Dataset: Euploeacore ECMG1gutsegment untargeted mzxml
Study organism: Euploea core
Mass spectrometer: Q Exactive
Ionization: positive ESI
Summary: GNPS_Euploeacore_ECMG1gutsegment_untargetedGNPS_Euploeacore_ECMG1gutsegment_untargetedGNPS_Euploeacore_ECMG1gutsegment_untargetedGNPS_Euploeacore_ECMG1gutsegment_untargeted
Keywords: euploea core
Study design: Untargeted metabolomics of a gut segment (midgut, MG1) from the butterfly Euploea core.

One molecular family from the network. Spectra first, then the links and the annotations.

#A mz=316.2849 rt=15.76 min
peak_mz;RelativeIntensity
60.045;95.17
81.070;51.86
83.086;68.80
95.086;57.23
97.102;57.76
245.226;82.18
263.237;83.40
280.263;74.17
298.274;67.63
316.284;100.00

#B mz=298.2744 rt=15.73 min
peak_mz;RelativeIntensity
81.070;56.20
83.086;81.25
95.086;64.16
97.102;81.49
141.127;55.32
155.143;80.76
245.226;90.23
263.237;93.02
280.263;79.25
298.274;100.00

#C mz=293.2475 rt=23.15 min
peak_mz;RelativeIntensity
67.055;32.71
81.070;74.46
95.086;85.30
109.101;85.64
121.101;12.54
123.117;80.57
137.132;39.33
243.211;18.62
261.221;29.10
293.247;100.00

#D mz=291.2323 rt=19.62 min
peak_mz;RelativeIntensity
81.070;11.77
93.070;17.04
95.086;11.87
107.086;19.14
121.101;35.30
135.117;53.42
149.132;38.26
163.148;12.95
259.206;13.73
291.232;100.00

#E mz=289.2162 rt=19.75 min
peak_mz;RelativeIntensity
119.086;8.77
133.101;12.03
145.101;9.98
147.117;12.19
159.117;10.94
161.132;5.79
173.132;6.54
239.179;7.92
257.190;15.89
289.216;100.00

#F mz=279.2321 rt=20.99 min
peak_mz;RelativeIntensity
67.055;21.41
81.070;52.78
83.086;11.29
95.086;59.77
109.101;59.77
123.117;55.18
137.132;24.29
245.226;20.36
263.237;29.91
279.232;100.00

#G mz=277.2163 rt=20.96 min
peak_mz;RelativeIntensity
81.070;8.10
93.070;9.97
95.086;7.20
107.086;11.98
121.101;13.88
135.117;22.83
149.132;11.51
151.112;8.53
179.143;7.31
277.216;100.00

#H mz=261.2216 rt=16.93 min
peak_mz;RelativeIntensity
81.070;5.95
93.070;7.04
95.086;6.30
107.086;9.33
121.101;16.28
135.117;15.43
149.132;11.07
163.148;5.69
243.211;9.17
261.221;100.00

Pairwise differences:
F to C: +14.015, +CH2
F to A: +37.053, +H7NO
D to C: +2.015, +H2
B to A: +18.010, +H2O
E to D: +2.016, +H2
H to D: +30.011, +CH2O
G to D: +14.016, +CH2

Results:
F: Level 3: C18H30O2 | [M+H]+ | FA 18:3 or isomer. Double-bond position and branching are not determined.
C: Peaks explained: 109.101 C8H13+, 95.086 C7H11+. C19H33O2+; most likely C19H32O2 as [M+H]+. No structure assigned.
A: Composition C18H38NO3+; not identified further.
D: Fragments: 149.132 C11H17+, 135.117 C10H15+, 121.101 C9H13+, 107.086 C8H11+. Composition C19H31O2+; not identified further. Likely class: Fatty Acyls.
B: Composition C18H36NO2+; not identified further. Co-elutes with A, which gives this ion as a fragment: possibly formed in the source.
E: Peaks explained: 257.190 C18H25O+, 147.117 C11H15+, 133.101 C10H13+. Composition C19H29O2+; not identified further.
H: Composition C18H29O+; not identified further.
G: Composition C18H29O2+; not identified further. Possibly formed in the source.
